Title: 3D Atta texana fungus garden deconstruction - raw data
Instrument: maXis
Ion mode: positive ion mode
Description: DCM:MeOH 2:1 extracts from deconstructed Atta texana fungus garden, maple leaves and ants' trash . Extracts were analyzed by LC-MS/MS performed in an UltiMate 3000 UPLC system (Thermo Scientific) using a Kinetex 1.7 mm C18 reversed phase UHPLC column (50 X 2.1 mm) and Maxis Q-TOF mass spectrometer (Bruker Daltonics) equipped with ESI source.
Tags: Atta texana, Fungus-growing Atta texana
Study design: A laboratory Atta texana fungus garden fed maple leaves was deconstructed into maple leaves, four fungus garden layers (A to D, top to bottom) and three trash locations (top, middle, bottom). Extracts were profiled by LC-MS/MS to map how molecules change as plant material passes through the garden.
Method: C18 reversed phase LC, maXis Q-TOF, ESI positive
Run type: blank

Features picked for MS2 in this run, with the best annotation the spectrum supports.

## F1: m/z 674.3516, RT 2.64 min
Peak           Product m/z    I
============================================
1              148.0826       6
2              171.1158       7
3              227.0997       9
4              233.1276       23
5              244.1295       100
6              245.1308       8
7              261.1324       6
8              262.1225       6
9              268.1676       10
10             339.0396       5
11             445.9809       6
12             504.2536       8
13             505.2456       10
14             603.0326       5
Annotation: Likely formula C32H47N7O9 ([M+H]+, ion C32H48N7O9+). Estimated probability 0.94.
Ranked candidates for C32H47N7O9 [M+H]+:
0.35 CC(N)C(=O)NC(C(=O)N1CCCC1C(=O)NC(Cc1ccc(O)cc1)C(=O)N1CCCC1C(=O)NC(CCC(N)=O)C(=O)O)C(C)C
0.65 not listed

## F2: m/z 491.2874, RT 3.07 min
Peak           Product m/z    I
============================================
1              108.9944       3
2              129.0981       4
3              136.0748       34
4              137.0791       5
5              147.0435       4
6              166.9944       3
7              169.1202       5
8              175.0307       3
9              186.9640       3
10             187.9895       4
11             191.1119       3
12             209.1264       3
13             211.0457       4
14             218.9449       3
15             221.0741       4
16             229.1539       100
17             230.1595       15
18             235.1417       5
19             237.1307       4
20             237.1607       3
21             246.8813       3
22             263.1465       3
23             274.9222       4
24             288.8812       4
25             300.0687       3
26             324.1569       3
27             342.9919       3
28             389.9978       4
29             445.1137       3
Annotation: Peaks explained: 229.1539 C11H21N2O3+, 147.0435 C9H7O2+, 136.0748 C8H10NO+. Likely formula C25H38N4O6 ([M+H]+, ion C25H39N4O6+). Likely class: Carboxylic acids and derivatives. Estimated probability 0.93.
Ranked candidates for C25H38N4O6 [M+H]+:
0.46 tyrosyl-l-valyl-l-prolyl-l-leucine, CC(C)CC(NC(=O)C1CCCN1C(=O)C(NC(=O)C(N)Cc1ccc(O)cc1)C(C)C)C(=O)O
0.09 CCC(C)C(NC(=O)C1CCCN1C(=O)C(NC(=O)C(N)Cc1ccc(O)cc1)C(C)C)C(=O)O (in silico)
0.45 not listed

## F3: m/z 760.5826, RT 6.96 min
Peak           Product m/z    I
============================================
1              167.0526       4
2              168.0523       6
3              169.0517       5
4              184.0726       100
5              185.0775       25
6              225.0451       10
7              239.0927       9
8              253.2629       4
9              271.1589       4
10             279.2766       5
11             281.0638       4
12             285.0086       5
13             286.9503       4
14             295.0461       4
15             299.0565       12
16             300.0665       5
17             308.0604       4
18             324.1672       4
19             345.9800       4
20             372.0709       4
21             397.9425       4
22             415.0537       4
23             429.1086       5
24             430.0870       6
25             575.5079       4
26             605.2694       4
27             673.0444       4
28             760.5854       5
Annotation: Lipid: PC 34:1 (C42H82NO8P, [M+H]+).

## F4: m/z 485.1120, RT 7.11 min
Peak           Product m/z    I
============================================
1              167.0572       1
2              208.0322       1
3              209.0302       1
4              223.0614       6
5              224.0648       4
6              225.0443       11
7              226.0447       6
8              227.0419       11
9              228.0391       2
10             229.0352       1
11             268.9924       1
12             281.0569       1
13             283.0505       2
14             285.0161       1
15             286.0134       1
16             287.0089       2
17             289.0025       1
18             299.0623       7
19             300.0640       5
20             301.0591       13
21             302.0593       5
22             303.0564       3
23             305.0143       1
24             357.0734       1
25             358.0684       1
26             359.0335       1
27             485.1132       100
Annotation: The ion is C23H21F3N2NaO3S+. Another ion of the same compound would help confirm this. Estimated probability 0.90.

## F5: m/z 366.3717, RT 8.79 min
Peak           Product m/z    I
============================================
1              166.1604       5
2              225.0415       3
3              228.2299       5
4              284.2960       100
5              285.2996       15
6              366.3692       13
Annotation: The ion is C24H48NO+. Estimated probability 0.97.
Ranked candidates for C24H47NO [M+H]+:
0.13 N-cyclohexyloctadecanamide, CCCCCCCCCCCCCCCCCC(=O)NC1CCCCC1
0.04 N-(3-ethylcyclobutyl)octadecanamide, CCCCCCCCCCCCCCCCCC(=O)NC1CC(CC)C1
0.83 not listed

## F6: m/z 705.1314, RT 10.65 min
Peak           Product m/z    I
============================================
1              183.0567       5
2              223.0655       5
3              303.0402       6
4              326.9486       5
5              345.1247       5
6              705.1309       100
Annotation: Formula only (level 4): ion C27H31FN2O17P+; adduct uncertain.
